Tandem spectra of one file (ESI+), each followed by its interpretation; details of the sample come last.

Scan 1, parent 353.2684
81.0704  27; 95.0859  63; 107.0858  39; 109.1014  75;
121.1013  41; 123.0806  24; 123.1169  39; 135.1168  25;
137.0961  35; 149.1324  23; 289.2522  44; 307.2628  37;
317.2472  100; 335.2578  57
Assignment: Level 3: related to the [M+H-2H2O]+ ion of bempedoic acid, CC(C)(CCCCCC(O)CCCCCC(C)(C)C(=O)O)C(=O)O, with +C2H4O (+44.0262 Da). That gives C21H37O4+. Treat the relationship as a lead only. It comes off at 10.4 min.
Peak assignments: 81.0704 C6H9+; 95.0859 C7H11+; 107.0858 C8H11+; 109.1014 C8H13+; 123.1169 C9H15+; 135.1168 C10H15+; 149.1324 C11H17+; 289.2522 C20H33O+ (loss of CH2O2 + H2O); 307.2628 C20H35O2+ (loss of CH2O2); 317.2472 C21H33O2+ (loss of 2 H2O); 335.2578 C21H35O3+ (loss of H2O)

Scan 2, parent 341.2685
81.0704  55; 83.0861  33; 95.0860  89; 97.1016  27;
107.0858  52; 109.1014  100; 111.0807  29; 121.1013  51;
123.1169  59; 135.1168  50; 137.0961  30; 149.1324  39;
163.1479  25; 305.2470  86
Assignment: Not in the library, but it fragments like Imbricatolic Acid (C=C1CCC2C(C)(C(=O)O)CCCC2(C)C1CCC(C)CCO) offset by +18.0106 = +H2O. That gives C20H37O4+. The link is tentative. It comes off at 10.4 min.
Peak assignments: 81.0704 C6H9+; 83.0861 C6H11+; 95.0860 C7H11+; 97.1016 C7H13+; 107.0858 C8H11+; 109.1014 C8H13+; 111.0807 C7H11O+; 123.1169 C9H15+; 135.1168 C10H15+; 149.1324 C11H17+; 163.1479 C12H19+; 305.2470 C20H33O2+ (loss of 2 H2O)

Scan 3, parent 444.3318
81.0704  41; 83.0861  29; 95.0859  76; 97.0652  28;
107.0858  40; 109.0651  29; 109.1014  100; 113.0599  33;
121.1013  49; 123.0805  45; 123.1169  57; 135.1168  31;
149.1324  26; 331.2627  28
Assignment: Likely formula C24H42O6 ([M+NH4]+, ion C24H46NO6+). (p = 0.92). It comes off at 10.4 min.
Peak assignments: 81.0704 C6H9+; 83.0861 C6H11+; 95.0859 C7H11+; 97.0652 C6H9O+; 107.0858 C8H11+; 109.0651 C7H9O+; 109.1014 C8H13+; 113.0599 C6H9O2+; 123.1169 C9H15+; 135.1168 C10H15+; 149.1324 C11H17+; 331.2627 C22H35O2+

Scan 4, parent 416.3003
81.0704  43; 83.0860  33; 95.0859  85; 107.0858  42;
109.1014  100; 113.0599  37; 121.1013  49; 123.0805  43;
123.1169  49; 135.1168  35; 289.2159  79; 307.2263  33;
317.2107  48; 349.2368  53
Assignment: Likely formula C22H38O6 ([M+NH4]+, ion C22H42NO6+). (p = 0.94). It comes off at 10.4 min.
Peak assignments: 81.0704 C6H9+; 83.0860 C6H11+; 95.0859 C7H11+; 107.0858 C8H11+; 109.1014 C8H13+; 113.0599 C6H9O2+; 123.1169 C9H15+; 135.1168 C10H15+; 289.2159 C19H29O2+; 307.2263 C19H31O3+; 317.2107 C20H29O3+ (loss of C2H13NO3); 349.2368 C21H33O4+ (loss of CH9NO2)

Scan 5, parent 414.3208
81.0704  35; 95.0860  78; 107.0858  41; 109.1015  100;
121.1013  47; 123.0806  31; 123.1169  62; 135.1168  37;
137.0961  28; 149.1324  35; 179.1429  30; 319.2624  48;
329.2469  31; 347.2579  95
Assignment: The ion is C23H44NO5+. (p = 1.00). It comes off at 10.4 min.
Peak assignments: 81.0704 C6H9+; 95.0860 C7H11+; 107.0858 C8H11+; 109.1015 C8H13+; 123.1169 C9H15+; 135.1168 C10H15+; 149.1324 C11H17+; 179.1429 C12H19O+; 329.2469 C22H33O2+ (loss of CH11NO3); 347.2579 C22H35O3+ (loss of CH9NO2)

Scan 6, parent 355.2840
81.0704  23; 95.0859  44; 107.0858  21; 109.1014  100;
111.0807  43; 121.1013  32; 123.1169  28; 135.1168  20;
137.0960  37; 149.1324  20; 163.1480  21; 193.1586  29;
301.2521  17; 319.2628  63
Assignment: The ion is C21H39O4+. (p = 1.00). It comes off at 10.5 min.
Peak assignments: 81.0704 C6H9+; 95.0859 C7H11+; 107.0858 C8H11+; 109.1014 C8H13+; 111.0807 C7H11O+; 123.1169 C9H15+; 135.1168 C10H15+; 149.1324 C11H17+; 163.1480 C12H19+; 193.1586 C13H21O+; 301.2521 C21H33O+ (loss of 3 H2O); 319.2628 C21H35O2+ (loss of 2 H2O)

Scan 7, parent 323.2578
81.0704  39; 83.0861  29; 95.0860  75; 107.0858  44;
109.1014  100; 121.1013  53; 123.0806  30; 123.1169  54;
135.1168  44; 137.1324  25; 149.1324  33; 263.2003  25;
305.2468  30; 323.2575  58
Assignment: The ion is C20H35O3+. (p = 1.00). It comes off at 10.5 min.
Peak assignments: 81.0704 C6H9+; 83.0861 C6H11+; 95.0860 C7H11+; 107.0858 C8H11+; 109.1014 C8H13+; 123.1169 C9H15+; 135.1168 C10H15+; 137.1324 C10H17+; 149.1324 C11H17+; 263.2003 C17H27O2+ (loss of C3H8O); 305.2468 C20H33O2+ (loss of H2O); 323.2575 precursor

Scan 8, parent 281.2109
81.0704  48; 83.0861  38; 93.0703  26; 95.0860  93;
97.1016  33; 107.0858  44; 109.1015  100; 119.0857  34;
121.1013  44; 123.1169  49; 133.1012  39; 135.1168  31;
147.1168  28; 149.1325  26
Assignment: The ion is C17H29O3+. (p = 0.99). It comes off at 10.5 min.
Peak assignments: 81.0704 C6H9+; 83.0861 C6H11+; 93.0703 C7H9+; 95.0860 C7H11+; 97.1016 C7H13+; 107.0858 C8H11+; 109.1015 C8H13+; 119.0857 C9H11+; 123.1169 C9H15+; 135.1168 C10H15+; 147.1168 C11H15+; 149.1325 C11H17+

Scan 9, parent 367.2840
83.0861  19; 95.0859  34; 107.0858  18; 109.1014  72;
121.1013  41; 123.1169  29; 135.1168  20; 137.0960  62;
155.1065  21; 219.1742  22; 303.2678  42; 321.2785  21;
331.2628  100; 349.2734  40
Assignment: The ion is C22H39O4+. (p = 0.98). It comes off at 10.5 min.
Peak assignments: 83.0861 C6H11+; 95.0859 C7H11+; 107.0858 C8H11+; 109.1014 C8H13+; 123.1169 C9H15+; 135.1168 C10H15+; 155.1065 C9H15O2+; 219.1742 C15H23O+; 303.2678 C21H35O+ (loss of CH2O2 + H2O); 321.2785 C21H37O2+ (loss of CH2O2); 331.2628 C22H35O2+ (loss of 2 H2O); 349.2734 C22H37O3+ (loss of H2O)

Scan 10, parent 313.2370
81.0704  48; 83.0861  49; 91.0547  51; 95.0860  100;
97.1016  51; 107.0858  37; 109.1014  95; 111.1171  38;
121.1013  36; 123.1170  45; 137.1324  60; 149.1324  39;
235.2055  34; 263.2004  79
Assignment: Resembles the [M+H]+ spectrum of Nephrosteranic acid (CCCCCCCCCCCC1OC(=O)C(C)C1C(=O)O, m/z 299.2217); the precursor differs by +CH2. Formula C18H32O4, [M+H]+. Probably one more CH2 (methylated form or homolog); the site is not known. Treat the relationship as a lead only. It comes off at 10.5 min.
Peak assignments: 81.0704 C6H9+; 83.0861 C6H11+; 91.0547 C7H7+; 95.0860 C7H11+; 97.1016 C7H13+; 107.0858 C8H11+; 109.1014 C8H13+; 111.1171 C8H15+; 123.1170 C9H15+; 137.1324 C10H17+; 149.1324 C11H17+; 235.2055 C16H27O+ (loss of C2H6O3); 263.2004 C17H27O2+ (loss of CH6O2)

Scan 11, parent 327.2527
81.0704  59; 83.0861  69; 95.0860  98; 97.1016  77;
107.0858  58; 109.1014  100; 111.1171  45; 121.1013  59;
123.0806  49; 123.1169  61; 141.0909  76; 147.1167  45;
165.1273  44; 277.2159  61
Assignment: The ion is C19H35O4+. (p = 0.98). It comes off at 10.5 min.
Peak assignments: 81.0704 C6H9+; 83.0861 C6H11+; 95.0860 C7H11+; 97.1016 C7H13+; 107.0858 C8H11+; 109.1014 C8H13+; 111.1171 C8H15+; 123.1169 C9H15+; 141.0909 C8H13O2+; 147.1167 C11H15+; 165.1273 C11H17O+; 277.2159 C18H29O2+ (loss of CH6O2)
Candidates for C19H34O4 [M+H]+, with the chance of each: dimethyl heptadec-8-enedioate, COC(=O)CCCCCCC=CCCCCCCCC(=O)OC, p=0.18; dimethyl (E)-8-methylhexadec-8-enedioate, COC(=O)CCCCCCC=C(C)CCCCCCC(=O)OC, p=0.03; something else, p=0.79

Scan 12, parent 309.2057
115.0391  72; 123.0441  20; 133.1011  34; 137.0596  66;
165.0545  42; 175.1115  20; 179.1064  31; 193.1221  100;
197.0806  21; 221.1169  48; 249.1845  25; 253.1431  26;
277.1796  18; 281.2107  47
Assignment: The ion is C18H29O4+. (p = 1.00). It comes off at 10.5 min.
Peak assignments: 115.0391 C5H7O3+; 123.0441 C7H7O2+; 137.0596 C8H9O2+; 165.0545 C9H9O3+; 175.1115 C12H15O+; 179.1064 C11H15O2+; 193.1221 C12H17O2+; 197.0806 C10H13O4+; 221.1169 C13H17O3+ (loss of C5H12O); 249.1845 C16H25O2+ (loss of C2H4O2); 253.1431 C14H21O4+ (loss of C4H8); 277.1796 C17H25O3+ (loss of CH4O); 281.2107 C17H29O3+ (loss of CO)

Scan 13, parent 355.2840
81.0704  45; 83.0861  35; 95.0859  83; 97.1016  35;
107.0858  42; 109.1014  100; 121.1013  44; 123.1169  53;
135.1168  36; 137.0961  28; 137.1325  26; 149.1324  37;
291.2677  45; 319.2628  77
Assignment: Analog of FA 20:2; mass difference +46.0055, +CH2O2. Ion C21H39O4+, neutral C21H38O4. The link is tentative. It comes off at 10.6 min.
Peak assignments: 81.0704 C6H9+; 83.0861 C6H11+; 95.0859 C7H11+; 97.1016 C7H13+; 107.0858 C8H11+; 109.1014 C8H13+; 123.1169 C9H15+; 135.1168 C10H15+; 137.1325 C10H17+; 149.1324 C11H17+; 291.2677 C20H35O+ (loss of CH2O2 + H2O); 319.2628 C21H35O2+ (loss of 2 H2O)

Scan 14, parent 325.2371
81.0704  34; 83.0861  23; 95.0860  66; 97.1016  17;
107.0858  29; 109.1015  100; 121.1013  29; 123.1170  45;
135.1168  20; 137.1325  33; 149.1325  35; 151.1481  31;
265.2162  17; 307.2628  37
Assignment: The ion is C19H33O4+. (p = 0.93). It comes off at 10.6 min.
Peak assignments: 81.0704 C6H9+; 83.0861 C6H11+; 95.0860 C7H11+; 97.1016 C7H13+; 107.0858 C8H11+; 109.1015 C8H13+; 123.1170 C9H15+; 135.1168 C10H15+; 137.1325 C10H17+; 149.1325 C11H17+; 151.1481 C11H19+; 265.2162 C17H29O2+ (loss of C2H4O2)

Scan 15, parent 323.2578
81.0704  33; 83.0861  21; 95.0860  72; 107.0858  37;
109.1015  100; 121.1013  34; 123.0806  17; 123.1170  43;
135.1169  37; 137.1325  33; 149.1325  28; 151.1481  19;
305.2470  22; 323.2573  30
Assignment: The ion is C20H35O3+. (p = 1.00). It comes off at 10.6 min.
Peak assignments: 81.0704 C6H9+; 83.0861 C6H11+; 95.0860 C7H11+; 107.0858 C8H11+; 109.1015 C8H13+; 123.1170 C9H15+; 135.1169 C10H15+; 137.1325 C10H17+; 149.1325 C11H17+; 151.1481 C11H19+; 305.2470 C20H33O2+ (loss of H2O); 323.2573 precursor

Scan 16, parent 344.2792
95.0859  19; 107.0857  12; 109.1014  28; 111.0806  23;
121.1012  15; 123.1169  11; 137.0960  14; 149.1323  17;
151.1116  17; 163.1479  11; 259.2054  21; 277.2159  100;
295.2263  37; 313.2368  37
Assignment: The ion is C19H38NO4+. (p = 1.00). It comes off at 10.6 min.
Peak assignments: 95.0859 C7H11+; 107.0857 C8H11+; 109.1014 C8H13+; 111.0806 C7H11O+; 123.1169 C9H15+; 149.1323 C11H17+; 151.1116 C10H15O+; 163.1479 C12H19+; 259.2054 C18H27O+ (loss of CH11NO3); 277.2159 C18H29O2+ (loss of CH9NO2); 295.2263 C18H31O3+ (loss of CH7NO); 313.2368 C18H33O4+ (loss of CH5N)

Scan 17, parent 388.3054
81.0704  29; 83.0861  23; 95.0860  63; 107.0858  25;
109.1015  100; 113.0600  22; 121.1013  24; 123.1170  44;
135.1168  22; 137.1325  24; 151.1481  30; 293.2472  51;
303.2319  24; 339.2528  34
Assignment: Likely formula C21H38O5 ([M+NH4]+, ion C21H42NO5+). (p = 0.92). It comes off at 10.6 min.
Peak assignments: 81.0704 C6H9+; 83.0861 C6H11+; 95.0860 C7H11+; 107.0858 C8H11+; 109.1015 C8H13+; 113.0600 C6H9O2+; 123.1170 C9H15+; 135.1168 C10H15+; 137.1325 C10H17+; 151.1481 C11H19+; 293.2472 C19H33O2+ (loss of C2H9NO3); 303.2319 C20H31O2+ (loss of CH11NO3); 339.2528 C20H35O4+ (loss of CH7NO)

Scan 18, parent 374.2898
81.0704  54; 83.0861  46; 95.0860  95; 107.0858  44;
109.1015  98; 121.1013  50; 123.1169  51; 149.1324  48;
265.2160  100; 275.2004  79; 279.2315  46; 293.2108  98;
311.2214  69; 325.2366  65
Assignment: Likely formula C20H36O5 ([M+NH4]+, ion C20H40NO5+). (p = 0.98). It comes off at 10.6 min.
Peak assignments: 81.0704 C6H9+; 83.0861 C6H11+; 95.0860 C7H11+; 107.0858 C8H11+; 109.1015 C8H13+; 123.1169 C9H15+; 149.1324 C11H17+; 265.2160 C17H29O2+; 275.2004 C18H27O2+ (loss of C2H13NO3); 279.2315 C18H31O2+ (loss of C2H9NO3); 293.2108 C18H29O3+ (loss of C2H11NO2); 311.2214 C18H31O4+ (loss of C2H9NO)

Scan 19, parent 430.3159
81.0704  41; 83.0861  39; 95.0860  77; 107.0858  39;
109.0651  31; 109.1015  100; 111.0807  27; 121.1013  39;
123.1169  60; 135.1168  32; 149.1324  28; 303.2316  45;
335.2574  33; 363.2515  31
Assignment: Likely formula C23H40O6 ([M+NH4]+, ion C23H44NO6+). (p = 0.96). It comes off at 10.6 min.
Peak assignments: 81.0704 C6H9+; 83.0861 C6H11+; 95.0860 C7H11+; 107.0858 C8H11+; 109.0651 C7H9O+; 109.1015 C8H13+; 111.0807 C7H11O+; 123.1169 C9H15+; 135.1168 C10H15+; 149.1324 C11H17+; 303.2316 C20H31O2+; 335.2574 C21H35O3+ (loss of C2H9NO3)

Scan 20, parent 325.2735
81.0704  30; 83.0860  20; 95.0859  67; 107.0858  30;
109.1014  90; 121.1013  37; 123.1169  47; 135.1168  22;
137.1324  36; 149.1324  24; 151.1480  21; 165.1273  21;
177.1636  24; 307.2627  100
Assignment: The ion is C20H37O3+. (p = 0.99). It comes off at 10.6 min.
Peak assignments: 81.0704 C6H9+; 83.0860 C6H11+; 95.0859 C7H11+; 107.0858 C8H11+; 109.1014 C8H13+; 123.1169 C9H15+; 135.1168 C10H15+; 137.1324 C10H17+; 149.1324 C11H17+; 151.1480 C11H19+; 165.1273 C11H17O+; 177.1636 C13H21+; 307.2627 C20H35O2+ (loss of H2O)

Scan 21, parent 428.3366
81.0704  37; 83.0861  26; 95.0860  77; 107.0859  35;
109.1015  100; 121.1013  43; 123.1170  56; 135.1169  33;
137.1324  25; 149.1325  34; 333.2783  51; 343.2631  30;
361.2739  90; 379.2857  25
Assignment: The ion is C24H46NO5+. (p = 0.99). It comes off at 10.6 min.
Peak assignments: 81.0704 C6H9+; 83.0861 C6H11+; 95.0860 C7H11+; 107.0859 C8H11+; 109.1015 C8H13+; 123.1170 C9H15+; 135.1169 C10H15+; 137.1324 C10H17+; 149.1325 C11H17+; 333.2783 C22H37O2+ (loss of C2H9NO3); 343.2631 C23H35O2+ (loss of CH11NO3); 361.2739 C23H37O3+ (loss of CH9NO2); 379.2857 C23H39O4+ (loss of CH7NO)

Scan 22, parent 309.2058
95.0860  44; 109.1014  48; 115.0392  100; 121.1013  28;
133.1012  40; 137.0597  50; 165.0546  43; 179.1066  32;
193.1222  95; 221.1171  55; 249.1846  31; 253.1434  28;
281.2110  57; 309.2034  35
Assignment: The ion is C18H29O4+. (p = 1.00). It comes off at 10.6 min.
Peak assignments: 95.0860 C7H11+; 109.1014 C8H13+; 115.0392 C5H7O3+; 137.0597 C8H9O2+; 165.0546 C9H9O3+; 179.1066 C11H15O2+; 193.1222 C12H17O2+; 221.1171 C13H17O3+ (loss of C5H12O); 249.1846 C16H25O2+ (loss of C2H4O2); 253.1434 C14H21O4+ (loss of C4H8); 281.2110 C17H29O3+ (loss of CO); 309.2034 precursor

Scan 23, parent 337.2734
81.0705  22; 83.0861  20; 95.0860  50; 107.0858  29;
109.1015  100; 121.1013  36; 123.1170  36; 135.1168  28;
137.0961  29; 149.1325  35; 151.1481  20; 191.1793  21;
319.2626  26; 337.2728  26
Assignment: Level 3: related to FA 20:2, with +CO (+27.9949 Da). That gives C21H36O3 ([M+H]+). The formula is firmer than the structure. It comes off at 10.7 min.
Peak assignments: 81.0705 C6H9+; 83.0861 C6H11+; 95.0860 C7H11+; 107.0858 C8H11+; 109.1015 C8H13+; 123.1170 C9H15+; 135.1168 C10H15+; 149.1325 C11H17+; 151.1481 C11H19+; 191.1793 C14H23+; 319.2626 C21H35O2+ (loss of H2O); 337.2728 precursor

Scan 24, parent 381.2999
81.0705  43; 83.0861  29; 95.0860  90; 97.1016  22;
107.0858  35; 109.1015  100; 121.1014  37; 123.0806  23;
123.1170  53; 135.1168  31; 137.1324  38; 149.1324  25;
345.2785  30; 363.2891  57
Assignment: The ion is C23H41O4+. (p = 1.00). It comes off at 10.7 min.
Peak assignments: 81.0705 C6H9+; 83.0861 C6H11+; 95.0860 C7H11+; 97.1016 C7H13+; 107.0858 C8H11+; 109.1015 C8H13+; 123.1170 C9H15+; 135.1168 C10H15+; 137.1324 C10H17+; 149.1324 C11H17+; 345.2785 C23H37O2+ (loss of 2 H2O); 363.2891 C23H39O3+ (loss of H2O)

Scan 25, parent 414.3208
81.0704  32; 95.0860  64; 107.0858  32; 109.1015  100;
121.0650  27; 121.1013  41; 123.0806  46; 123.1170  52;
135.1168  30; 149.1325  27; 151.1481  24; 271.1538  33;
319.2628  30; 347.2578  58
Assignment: The ion is C23H44NO5+. (p = 1.00). It comes off at 10.7 min.
Peak assignments: 81.0704 C6H9+; 95.0860 C7H11+; 107.0858 C8H11+; 109.1015 C8H13+; 121.0650 C8H9O+; 123.1170 C9H15+; 135.1168 C10H15+; 149.1325 C11H17+; 151.1481 C11H19+; 271.1538 C14H23O5+; 319.2628 C21H35O2+ (loss of C2H9NO3); 347.2578 C22H35O3+ (loss of CH9NO2)

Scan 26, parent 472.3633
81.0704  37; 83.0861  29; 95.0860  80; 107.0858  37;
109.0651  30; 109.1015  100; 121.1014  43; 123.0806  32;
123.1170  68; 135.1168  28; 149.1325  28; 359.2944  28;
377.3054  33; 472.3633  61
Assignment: Likely formula C26H46O6 ([M+NH4]+, ion C26H50NO6+). (p = 0.93). It comes off at 10.7 min.
Peak assignments: 81.0704 C6H9+; 83.0861 C6H11+; 95.0860 C7H11+; 107.0858 C8H11+; 109.0651 C7H9O+; 109.1015 C8H13+; 123.1170 C9H15+; 135.1168 C10H15+; 149.1325 C11H17+; 359.2944 C24H39O2+; 377.3054 C24H41O3+ (loss of C2H9NO3); 472.3633 precursor

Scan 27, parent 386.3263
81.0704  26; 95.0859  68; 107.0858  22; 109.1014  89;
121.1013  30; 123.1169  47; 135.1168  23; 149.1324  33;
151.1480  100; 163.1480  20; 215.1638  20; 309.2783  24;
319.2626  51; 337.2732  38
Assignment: The ion is C22H44NO4+. (p = 1.00). It comes off at 10.7 min.
Peak assignments: 81.0704 C6H9+; 95.0859 C7H11+; 107.0858 C8H11+; 109.1014 C8H13+; 123.1169 C9H15+; 135.1168 C10H15+; 149.1324 C11H17+; 151.1480 C11H19+; 163.1480 C12H19+; 215.1638 C12H23O3+; 309.2783 C20H37O2+ (loss of C2H7NO2); 319.2626 C21H35O2+ (loss of CH9NO2); 337.2732 C21H37O3+ (loss of CH7NO)

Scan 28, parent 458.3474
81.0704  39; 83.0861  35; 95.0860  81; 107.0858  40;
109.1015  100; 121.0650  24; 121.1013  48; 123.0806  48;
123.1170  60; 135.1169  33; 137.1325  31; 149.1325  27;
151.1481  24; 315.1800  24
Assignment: Likely formula C25H44O6 ([M+NH4]+, ion C25H48NO6+). (p = 0.97). It comes off at 10.7 min.
Peak assignments: 81.0704 C6H9+; 83.0861 C6H11+; 95.0860 C7H11+; 107.0858 C8H11+; 109.1015 C8H13+; 121.0650 C8H9O+; 123.1170 C9H15+; 135.1169 C10H15+; 137.1325 C10H17+; 149.1325 C11H17+; 151.1481 C11H19+; 315.1800 C16H27O6+

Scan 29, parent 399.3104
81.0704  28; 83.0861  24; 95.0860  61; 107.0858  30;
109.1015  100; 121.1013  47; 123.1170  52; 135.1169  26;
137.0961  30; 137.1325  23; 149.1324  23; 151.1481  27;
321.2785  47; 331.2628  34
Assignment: Likely formula C23H42O5 ([M+H]+, ion C23H43O5+). (p = 0.93). It comes off at 10.7 min.
Peak assignments: 81.0704 C6H9+; 83.0861 C6H11+; 95.0860 C7H11+; 107.0858 C8H11+; 109.1015 C8H13+; 123.1170 C9H15+; 135.1169 C10H15+; 137.1325 C10H17+; 149.1324 C11H17+; 151.1481 C11H19+; 321.2785 C21H37O2+ (loss of C2H6O3); 331.2628 C22H35O2+ (loss of CH8O3)

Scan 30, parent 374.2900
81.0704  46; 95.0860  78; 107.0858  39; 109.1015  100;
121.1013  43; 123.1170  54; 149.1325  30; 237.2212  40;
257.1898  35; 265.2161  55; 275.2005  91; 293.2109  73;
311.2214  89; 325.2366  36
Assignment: Likely formula C20H36O5 ([M+NH4]+, ion C20H40NO5+). (p = 0.97). It comes off at 10.7 min.
Peak assignments: 81.0704 C6H9+; 95.0860 C7H11+; 107.0858 C8H11+; 109.1015 C8H13+; 123.1170 C9H15+; 149.1325 C11H17+; 237.2212 C16H29O+; 257.1898 C18H25O+; 265.2161 C17H29O2+; 275.2005 C18H27O2+ (loss of C2H13NO3); 293.2109 C18H29O3+ (loss of C2H11NO2); 311.2214 C18H31O4+ (loss of C2H9NO); 325.2366 C19H33O4+ (loss of CH7NO)

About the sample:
Source given for the study: environmental samples
Acquired on: Q Exactive
Setting: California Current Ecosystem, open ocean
Material: seawater dissolved organic matter
Extract: solid-phase extraction, PPL cartridge
Study: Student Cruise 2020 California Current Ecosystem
